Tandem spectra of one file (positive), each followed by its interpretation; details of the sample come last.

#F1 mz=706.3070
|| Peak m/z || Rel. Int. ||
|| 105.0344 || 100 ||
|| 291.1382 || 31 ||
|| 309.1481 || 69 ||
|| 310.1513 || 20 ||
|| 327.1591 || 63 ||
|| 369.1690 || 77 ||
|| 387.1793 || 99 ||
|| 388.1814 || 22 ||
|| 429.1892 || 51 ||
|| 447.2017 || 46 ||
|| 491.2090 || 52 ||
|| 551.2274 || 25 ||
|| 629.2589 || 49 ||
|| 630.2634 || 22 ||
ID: Composition C35H48NO14+; not identified further. Retention time: 1.1 min.

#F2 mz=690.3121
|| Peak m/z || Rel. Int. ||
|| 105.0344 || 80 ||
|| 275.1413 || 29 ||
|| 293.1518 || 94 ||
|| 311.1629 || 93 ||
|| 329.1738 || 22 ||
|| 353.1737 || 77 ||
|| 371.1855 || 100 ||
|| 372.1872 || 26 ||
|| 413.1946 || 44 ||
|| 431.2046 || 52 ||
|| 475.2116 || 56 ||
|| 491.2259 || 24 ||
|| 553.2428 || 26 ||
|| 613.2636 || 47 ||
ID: Likely formula C35H44O13 ([M+NH4]+, ion C35H48NO13+). Retention time: 1.1 min.

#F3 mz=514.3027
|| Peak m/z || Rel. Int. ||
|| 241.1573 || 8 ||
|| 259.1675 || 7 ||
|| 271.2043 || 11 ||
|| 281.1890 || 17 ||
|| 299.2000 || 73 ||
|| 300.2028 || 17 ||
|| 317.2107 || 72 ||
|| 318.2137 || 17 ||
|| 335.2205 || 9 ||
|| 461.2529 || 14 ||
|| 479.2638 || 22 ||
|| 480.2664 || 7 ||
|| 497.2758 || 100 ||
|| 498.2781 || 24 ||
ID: Likely formula C26H40O9 ([M+NH4]+, ion C26H44NO9+). Retention time: 0.5 min.

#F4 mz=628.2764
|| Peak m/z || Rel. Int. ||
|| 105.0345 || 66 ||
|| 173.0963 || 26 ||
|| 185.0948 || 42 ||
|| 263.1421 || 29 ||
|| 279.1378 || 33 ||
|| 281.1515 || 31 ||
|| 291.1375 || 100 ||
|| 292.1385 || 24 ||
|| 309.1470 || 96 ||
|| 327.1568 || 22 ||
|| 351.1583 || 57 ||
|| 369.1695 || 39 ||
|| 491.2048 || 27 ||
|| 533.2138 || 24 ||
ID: Likely formula C33H38O11 ([M+NH4]+, ion C33H42NO11+). Retention time: 1.1 min.

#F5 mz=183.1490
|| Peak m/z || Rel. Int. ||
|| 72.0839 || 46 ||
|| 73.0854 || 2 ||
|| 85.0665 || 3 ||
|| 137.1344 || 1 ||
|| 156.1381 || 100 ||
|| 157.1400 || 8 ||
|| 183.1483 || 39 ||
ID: Likely formula C10H18N2O ([M+H]+, ion C10H19N2O+). Retention time: 1.1 min.
Chance of each structure: N-(1-cyano-2-methylpropyl)-3-methylbutanamide, CC(C)CC(=O)NC(C#N)C(C)C as [M+H]+: 0.08 | Valrocemide, CCCC(CCC)C(=O)NCC(N)=O as [M+H-H2O]+: 0.04 | N-(1-cyano-2-methylpropyl)-2,2-dimethylpropanamide, CC(C)C(C#N)NC(=O)C(C)(C)C as [M+H]+: 0.04 | not listed: 0.84

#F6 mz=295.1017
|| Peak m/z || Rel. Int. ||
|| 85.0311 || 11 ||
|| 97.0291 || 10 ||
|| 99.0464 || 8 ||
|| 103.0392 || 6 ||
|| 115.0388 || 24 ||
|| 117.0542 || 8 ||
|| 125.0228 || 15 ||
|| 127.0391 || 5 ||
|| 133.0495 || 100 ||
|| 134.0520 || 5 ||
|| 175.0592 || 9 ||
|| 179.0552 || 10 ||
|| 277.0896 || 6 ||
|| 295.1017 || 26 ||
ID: Composition C11H19O9+; not identified further. Retention time: 0.4 min.

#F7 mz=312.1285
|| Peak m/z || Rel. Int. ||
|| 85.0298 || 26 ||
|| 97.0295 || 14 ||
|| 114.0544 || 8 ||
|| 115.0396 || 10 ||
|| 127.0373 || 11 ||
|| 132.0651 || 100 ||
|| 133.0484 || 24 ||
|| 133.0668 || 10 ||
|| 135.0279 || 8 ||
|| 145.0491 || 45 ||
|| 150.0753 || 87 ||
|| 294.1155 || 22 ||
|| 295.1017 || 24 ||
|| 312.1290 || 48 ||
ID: Likely formula C11H21NO9 ([M+H]+, ion C11H22NO9+). Retention time: 0.4 min.
Chance of each structure for C11H21NO9 [M+H]+: OCC1OC(OC2C(O)CNOC2CO)C(O)C(O)C1O: 0.15 | not listed: 0.85

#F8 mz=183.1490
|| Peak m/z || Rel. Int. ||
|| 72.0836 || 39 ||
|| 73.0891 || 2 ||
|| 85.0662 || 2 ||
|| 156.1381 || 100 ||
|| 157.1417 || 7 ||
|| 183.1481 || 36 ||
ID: Likely formula C10H18N2O ([M+H]+, ion C10H19N2O+). Retention time: 1.1 min.
Chance of each structure: N-(1-cyano-2-methylpropyl)-3-methylbutanamide, CC(C)CC(=O)NC(C#N)C(C)C as [M+H]+: 0.08 | Valrocemide, CCCC(CCC)C(=O)NCC(N)=O as [M+H-H2O]+: 0.04 | N-(1-cyano-2-methylpropyl)-2,2-dimethylpropanamide, CC(C)C(C#N)NC(=O)C(C)(C)C as [M+H]+: 0.04 | not listed: 0.84

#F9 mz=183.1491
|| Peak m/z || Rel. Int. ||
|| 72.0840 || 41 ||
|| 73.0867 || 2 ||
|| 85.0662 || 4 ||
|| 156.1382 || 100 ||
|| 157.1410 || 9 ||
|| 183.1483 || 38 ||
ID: Likely formula C10H18N2O ([M+H]+, ion C10H19N2O+). Retention time: 1.0 min.
Chance of each structure: N-(1-cyano-2-methylpropyl)-3-methylbutanamide, CC(C)CC(=O)NC(C#N)C(C)C as [M+H]+: 0.08 | Valrocemide, CCCC(CCC)C(=O)NCC(N)=O as [M+H-H2O]+: 0.04 | N-(1-cyano-2-methylpropyl)-2,2-dimethylpropanamide, CC(C)C(C#N)NC(=O)C(C)(C)C as [M+H]+: 0.04 | not listed: 0.84

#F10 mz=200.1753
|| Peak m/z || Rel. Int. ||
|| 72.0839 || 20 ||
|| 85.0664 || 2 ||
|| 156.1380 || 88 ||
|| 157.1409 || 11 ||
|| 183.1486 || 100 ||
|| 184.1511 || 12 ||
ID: Composition C10H22N3O+; not identified further. Retention time: 0.7 min.
Chance of each structure for C10H18N2O [M+NH4]+: N-(1-cyano-2-methylpropyl)-2,2-dimethylpropanamide, CC(C)C(C#N)NC(=O)C(C)(C)C: 0.16 | N-(2-cyanobutan-2-yl)-2,2-dimethylpropanamide, CCC(C)(C#N)NC(=O)C(C)(C)C: 0.10 | N-(1-cyanobutyl)-2,2-dimethylpropanamide, CCCC(C#N)NC(=O)C(C)(C)C: 0.06 | N-(1-cyano-2-methylpropyl)-3-methylbutanamide, CC(C)CC(=O)NC(C#N)C(C)C: 0.05 | not listed: 0.63

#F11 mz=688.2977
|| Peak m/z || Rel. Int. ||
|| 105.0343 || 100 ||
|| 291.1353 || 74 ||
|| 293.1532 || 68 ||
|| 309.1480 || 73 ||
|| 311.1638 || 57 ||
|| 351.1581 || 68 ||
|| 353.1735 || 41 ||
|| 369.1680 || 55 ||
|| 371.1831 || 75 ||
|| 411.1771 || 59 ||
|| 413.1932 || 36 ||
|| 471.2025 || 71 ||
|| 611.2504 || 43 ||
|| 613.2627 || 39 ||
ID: Composition C35H46NO13+; not identified further. Retention time: 1.0 min.

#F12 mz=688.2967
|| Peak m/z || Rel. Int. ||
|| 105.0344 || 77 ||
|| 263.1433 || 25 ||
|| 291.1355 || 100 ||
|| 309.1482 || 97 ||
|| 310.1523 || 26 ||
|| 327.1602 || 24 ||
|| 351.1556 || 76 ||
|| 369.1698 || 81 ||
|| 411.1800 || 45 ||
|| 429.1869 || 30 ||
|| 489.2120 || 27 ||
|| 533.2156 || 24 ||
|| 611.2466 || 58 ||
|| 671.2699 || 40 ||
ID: Composition C35H46NO13+; not identified further. Retention time: 1.0 min.

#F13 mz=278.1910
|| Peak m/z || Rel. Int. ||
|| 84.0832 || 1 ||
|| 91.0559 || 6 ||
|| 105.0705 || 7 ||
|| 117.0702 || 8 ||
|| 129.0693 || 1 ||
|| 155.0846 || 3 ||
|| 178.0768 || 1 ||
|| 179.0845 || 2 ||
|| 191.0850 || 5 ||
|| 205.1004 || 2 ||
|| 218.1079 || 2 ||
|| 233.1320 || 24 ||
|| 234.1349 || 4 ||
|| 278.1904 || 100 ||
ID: [M+H]+ of Amitriptyline (C20H23N); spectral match. CN(C)CCC=C1c2ccccc2CCc2ccccc21. Retention time: 1.0 min.

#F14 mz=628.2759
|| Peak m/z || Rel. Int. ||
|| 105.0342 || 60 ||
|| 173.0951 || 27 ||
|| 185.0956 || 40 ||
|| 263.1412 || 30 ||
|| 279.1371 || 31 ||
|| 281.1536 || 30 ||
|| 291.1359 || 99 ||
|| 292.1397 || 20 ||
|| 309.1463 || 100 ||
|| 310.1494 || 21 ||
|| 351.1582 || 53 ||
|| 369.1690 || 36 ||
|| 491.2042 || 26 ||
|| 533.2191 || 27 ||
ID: Likely formula C33H38O11 ([M+NH4]+, ion C33H42NO11+). Retention time: 1.1 min.

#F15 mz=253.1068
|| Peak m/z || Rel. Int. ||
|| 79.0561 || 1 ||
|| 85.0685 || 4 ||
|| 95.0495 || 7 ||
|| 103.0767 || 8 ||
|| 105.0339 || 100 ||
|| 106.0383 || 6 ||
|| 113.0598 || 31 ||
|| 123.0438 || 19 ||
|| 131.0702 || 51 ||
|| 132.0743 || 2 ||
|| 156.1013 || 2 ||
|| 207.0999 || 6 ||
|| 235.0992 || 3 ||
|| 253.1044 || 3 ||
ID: Composition C13H17O5+; not identified further. Retention time: 0.6 min.

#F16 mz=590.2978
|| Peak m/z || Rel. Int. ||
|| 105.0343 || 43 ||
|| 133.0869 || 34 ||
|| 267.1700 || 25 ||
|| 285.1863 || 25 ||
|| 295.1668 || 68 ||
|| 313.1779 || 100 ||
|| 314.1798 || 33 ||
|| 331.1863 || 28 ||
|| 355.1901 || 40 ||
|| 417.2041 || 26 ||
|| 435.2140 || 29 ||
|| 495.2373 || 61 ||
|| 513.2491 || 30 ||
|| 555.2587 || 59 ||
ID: Composition C31H44NO10+; not identified further. Retention time: 1.1 min.

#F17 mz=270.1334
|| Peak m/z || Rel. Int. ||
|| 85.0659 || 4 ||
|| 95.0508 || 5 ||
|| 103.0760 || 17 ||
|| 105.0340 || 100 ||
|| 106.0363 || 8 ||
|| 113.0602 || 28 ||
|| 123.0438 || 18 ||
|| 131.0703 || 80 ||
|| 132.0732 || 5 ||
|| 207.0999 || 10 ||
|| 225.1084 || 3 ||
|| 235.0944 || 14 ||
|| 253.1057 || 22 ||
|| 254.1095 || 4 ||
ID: Likely formula C13H16O5 ([M+NH4]+, ion C13H20NO5+). Class: Benzene and substituted derivatives. Retention time: 0.6 min.

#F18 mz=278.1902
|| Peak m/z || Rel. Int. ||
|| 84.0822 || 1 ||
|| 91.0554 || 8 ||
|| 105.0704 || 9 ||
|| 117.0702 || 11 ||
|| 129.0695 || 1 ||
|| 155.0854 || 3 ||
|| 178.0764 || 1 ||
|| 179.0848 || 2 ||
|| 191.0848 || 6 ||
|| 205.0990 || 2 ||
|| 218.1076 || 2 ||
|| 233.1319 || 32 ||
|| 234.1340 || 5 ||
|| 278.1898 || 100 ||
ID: Neutral formula C20H23N ([M+H]+); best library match Amitriptyline, SMILES CN(C)CCC=C1c2ccccc2CCc2ccccc21. Retention time: 1.0 min.

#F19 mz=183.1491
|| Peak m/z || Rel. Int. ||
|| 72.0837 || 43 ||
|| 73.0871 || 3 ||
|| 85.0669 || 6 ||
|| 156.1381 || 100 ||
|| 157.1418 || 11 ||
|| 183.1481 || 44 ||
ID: Likely formula C10H18N2O ([M+H]+, ion C10H19N2O+). Retention time: 1.1 min.
Chance of each structure: N-(1-cyano-2-methylpropyl)-3-methylbutanamide, CC(C)CC(=O)NC(C#N)C(C)C as [M+H]+: 0.08 | Valrocemide, CCCC(CCC)C(=O)NCC(N)=O as [M+H-H2O]+: 0.04 | N-(1-cyano-2-methylpropyl)-2,2-dimethylpropanamide, CC(C)C(C#N)NC(=O)C(C)(C)C as [M+H]+: 0.04 | not listed: 0.84

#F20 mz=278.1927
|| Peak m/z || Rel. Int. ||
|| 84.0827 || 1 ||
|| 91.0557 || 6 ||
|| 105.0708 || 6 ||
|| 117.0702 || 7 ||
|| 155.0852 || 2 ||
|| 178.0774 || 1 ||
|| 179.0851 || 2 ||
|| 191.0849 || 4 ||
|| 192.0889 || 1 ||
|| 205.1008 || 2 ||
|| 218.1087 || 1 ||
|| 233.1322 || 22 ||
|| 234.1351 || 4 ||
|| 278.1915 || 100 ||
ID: [M+H]+ of Amitriptyline (C20H23N); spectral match. CN(C)CCC=C1c2ccccc2CCc2ccccc21. Retention time: 1.0 min.

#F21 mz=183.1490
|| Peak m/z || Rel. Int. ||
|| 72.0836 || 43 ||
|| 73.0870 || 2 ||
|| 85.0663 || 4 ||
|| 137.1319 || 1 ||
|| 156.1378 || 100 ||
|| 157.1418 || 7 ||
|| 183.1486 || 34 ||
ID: Likely formula C10H18N2O ([M+H]+, ion C10H19N2O+). Retention time: 1.2 min.
Chance of each structure: N-(1-cyano-2-methylpropyl)-3-methylbutanamide, CC(C)CC(=O)NC(C#N)C(C)C as [M+H]+: 0.08 | Valrocemide, CCCC(CCC)C(=O)NCC(N)=O as [M+H-H2O]+: 0.04 | N-(1-cyano-2-methylpropyl)-2,2-dimethylpropanamide, CC(C)C(C#N)NC(=O)C(C)(C)C as [M+H]+: 0.04 | not listed: 0.84

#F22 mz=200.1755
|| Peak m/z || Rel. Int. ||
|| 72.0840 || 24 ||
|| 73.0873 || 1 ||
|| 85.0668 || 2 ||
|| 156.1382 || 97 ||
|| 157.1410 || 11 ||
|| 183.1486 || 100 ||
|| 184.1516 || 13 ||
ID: Composition C10H22N3O+; not identified further. Retention time: 0.7 min.
Chance of each structure for C10H18N2O [M+NH4]+: N-(1-cyano-2-methylpropyl)-2,2-dimethylpropanamide, CC(C)C(C#N)NC(=O)C(C)(C)C: 0.16 | N-(2-cyanobutan-2-yl)-2,2-dimethylpropanamide, CCC(C)(C#N)NC(=O)C(C)(C)C: 0.10 | N-(1-cyanobutyl)-2,2-dimethylpropanamide, CCCC(C#N)NC(=O)C(C)(C)C: 0.06 | N-(1-cyano-2-methylpropyl)-3-methylbutanamide, CC(C)CC(=O)NC(C#N)C(C)C: 0.05 | not listed: 0.63

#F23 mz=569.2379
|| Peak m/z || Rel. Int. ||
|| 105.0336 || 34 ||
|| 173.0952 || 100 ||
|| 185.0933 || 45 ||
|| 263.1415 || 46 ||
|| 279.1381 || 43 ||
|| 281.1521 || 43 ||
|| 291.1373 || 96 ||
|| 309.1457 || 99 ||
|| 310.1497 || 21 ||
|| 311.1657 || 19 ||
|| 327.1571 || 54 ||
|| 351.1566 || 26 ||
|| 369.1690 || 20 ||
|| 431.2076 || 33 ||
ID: Composition C31H37O10+; not identified further. Retention time: 1.2 min.
Chance of each structure for C31H36O10 [M+H]+: CC(=O)OC1C(=O)C2(C)C=CC3OCC3(OC(C)=O)C2C(OC(=O)c2ccccc2)C2(O)CC(O)C(C)=C1C2(C)C: 0.10 | staminol D, C=CC1C(OC(=O)c2ccccc2)C2C3(C)C=C(OC(C)=O)C(=O)C(C)(C)C3CC(OC(C)=O)C2(O)C(=O)C1(C)O: 0.04 | not listed: 0.86

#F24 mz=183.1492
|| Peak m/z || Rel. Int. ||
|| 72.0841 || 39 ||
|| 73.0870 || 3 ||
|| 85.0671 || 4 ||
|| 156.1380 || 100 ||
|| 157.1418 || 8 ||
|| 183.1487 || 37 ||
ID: Likely formula C10H18N2O ([M+H]+, ion C10H19N2O+). Retention time: 1.1 min.
Chance of each structure: N-(1-cyano-2-methylpropyl)-3-methylbutanamide, CC(C)CC(=O)NC(C#N)C(C)C as [M+H]+: 0.08 | Valrocemide, CCCC(CCC)C(=O)NCC(N)=O as [M+H-H2O]+: 0.04 | N-(1-cyano-2-methylpropyl)-2,2-dimethylpropanamide, CC(C)C(C#N)NC(=O)C(C)(C)C as [M+H]+: 0.04 | not listed: 0.84

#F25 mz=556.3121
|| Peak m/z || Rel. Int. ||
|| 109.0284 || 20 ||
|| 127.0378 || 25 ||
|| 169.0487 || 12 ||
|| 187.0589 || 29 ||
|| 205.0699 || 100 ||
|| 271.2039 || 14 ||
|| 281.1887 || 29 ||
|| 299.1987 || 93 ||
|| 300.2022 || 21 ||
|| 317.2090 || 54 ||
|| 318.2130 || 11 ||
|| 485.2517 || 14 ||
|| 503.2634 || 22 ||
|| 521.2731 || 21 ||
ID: Likely formula C28H42O10 ([M+NH4]+, ion C28H46NO10+). Retention time: 0.6 min.

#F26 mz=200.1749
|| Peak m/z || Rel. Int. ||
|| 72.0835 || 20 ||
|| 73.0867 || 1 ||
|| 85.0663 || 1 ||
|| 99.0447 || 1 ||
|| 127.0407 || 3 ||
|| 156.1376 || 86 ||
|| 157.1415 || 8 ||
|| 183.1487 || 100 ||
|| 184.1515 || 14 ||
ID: Composition C10H22N3O+; not identified further. Retention time: 1.0 min.
Chance of each structure for C10H18N2O [M+NH4]+: N-(1-cyano-2-methylpropyl)-2,2-dimethylpropanamide, CC(C)C(C#N)NC(=O)C(C)(C)C: 0.16 | N-(2-cyanobutan-2-yl)-2,2-dimethylpropanamide, CCC(C)(C#N)NC(=O)C(C)(C)C: 0.10 | N-(1-cyanobutyl)-2,2-dimethylpropanamide, CCCC(C#N)NC(=O)C(C)(C)C: 0.06 | N-(1-cyano-2-methylpropyl)-3-methylbutanamide, CC(C)CC(=O)NC(C#N)C(C)C: 0.05 | not listed: 0.63

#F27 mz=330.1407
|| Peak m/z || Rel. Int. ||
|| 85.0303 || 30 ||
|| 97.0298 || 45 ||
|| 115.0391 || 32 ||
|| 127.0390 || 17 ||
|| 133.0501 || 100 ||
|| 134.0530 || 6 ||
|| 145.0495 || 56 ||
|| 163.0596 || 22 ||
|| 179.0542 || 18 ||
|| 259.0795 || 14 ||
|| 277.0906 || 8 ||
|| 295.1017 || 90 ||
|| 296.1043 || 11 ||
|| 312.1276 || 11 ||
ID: Likely formula C11H20O10 ([M+NH4]+, ion C11H24NO10+). Retention time: 0.4 min.

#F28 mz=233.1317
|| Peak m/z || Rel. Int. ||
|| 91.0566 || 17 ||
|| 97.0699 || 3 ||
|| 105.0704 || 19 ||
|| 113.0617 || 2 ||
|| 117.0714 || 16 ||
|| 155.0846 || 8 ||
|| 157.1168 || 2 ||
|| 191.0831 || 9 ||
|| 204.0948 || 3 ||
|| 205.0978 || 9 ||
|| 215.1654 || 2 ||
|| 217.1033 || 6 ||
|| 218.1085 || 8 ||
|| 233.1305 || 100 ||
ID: Composition C18H17+; not identified further. May be an in-source fragment. Retention time: 0.8 min.

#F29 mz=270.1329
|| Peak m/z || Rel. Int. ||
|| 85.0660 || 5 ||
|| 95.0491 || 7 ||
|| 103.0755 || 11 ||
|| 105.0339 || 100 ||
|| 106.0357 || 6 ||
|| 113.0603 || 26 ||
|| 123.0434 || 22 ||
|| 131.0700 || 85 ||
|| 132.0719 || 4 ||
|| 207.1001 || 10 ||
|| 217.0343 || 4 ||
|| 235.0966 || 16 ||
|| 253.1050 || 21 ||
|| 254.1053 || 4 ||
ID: Likely formula C13H16O5 ([M+NH4]+, ion C13H20NO5+). Retention time: 0.4 min.

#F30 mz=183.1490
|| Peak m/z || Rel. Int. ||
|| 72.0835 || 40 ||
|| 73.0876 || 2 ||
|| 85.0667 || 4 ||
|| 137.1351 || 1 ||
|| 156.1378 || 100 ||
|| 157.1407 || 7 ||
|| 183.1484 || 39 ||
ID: Likely formula C10H18N2O ([M+H]+, ion C10H19N2O+). Retention time: 1.1 min.
Chance of each structure: N-(1-cyano-2-methylpropyl)-3-methylbutanamide, CC(C)CC(=O)NC(C#N)C(C)C as [M+H]+: 0.08 | Valrocemide, CCCC(CCC)C(=O)NCC(N)=O as [M+H-H2O]+: 0.04 | N-(1-cyano-2-methylpropyl)-2,2-dimethylpropanamide, CC(C)C(C#N)NC(=O)C(C)(C)C as [M+H]+: 0.04 | not listed: 0.84

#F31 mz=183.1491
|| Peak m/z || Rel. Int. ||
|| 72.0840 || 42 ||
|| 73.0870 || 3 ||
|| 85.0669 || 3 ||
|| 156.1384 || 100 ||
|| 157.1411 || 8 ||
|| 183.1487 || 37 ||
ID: Likely formula C10H18N2O ([M+H]+, ion C10H19N2O+). Retention time: 1.0 min.
Chance of each structure: N-(1-cyano-2-methylpropyl)-3-methylbutanamide, CC(C)CC(=O)NC(C#N)C(C)C as [M+H]+: 0.08 | Valrocemide, CCCC(CCC)C(=O)NCC(N)=O as [M+H-H2O]+: 0.04 | N-(1-cyano-2-methylpropyl)-2,2-dimethylpropanamide, CC(C)C(C#N)NC(=O)C(C)(C)C as [M+H]+: 0.04 | not listed: 0.84

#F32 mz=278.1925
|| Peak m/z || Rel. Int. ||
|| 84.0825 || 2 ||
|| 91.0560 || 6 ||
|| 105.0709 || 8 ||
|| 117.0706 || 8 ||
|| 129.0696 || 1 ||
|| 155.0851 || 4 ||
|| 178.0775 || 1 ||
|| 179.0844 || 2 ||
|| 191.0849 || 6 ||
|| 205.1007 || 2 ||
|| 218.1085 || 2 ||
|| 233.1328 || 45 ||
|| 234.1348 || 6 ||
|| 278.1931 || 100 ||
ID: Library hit: Amitriptyline; C20H23N; [M+H]+; CN(C)CCC=C1c2ccccc2CCc2ccccc21. Retention time: 0.8 min.

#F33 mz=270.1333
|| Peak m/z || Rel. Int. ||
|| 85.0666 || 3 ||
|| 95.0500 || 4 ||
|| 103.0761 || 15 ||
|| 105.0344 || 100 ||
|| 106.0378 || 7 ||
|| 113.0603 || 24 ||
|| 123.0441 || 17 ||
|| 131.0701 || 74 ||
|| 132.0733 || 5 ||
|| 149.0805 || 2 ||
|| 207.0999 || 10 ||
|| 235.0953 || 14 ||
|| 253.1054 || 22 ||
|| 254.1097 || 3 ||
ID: Likely formula C13H16O5 ([M+NH4]+, ion C13H20NO5+). Retention time: 0.6 min.

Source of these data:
Organism: Euphorbia segetalis
Instrument: Maxis II q-TOF
Study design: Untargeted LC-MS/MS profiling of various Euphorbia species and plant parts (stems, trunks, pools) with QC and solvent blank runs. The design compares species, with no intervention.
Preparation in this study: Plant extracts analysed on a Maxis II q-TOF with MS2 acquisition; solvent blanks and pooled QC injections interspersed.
Sample: material: stem
Dataset: Various plant parts
Repository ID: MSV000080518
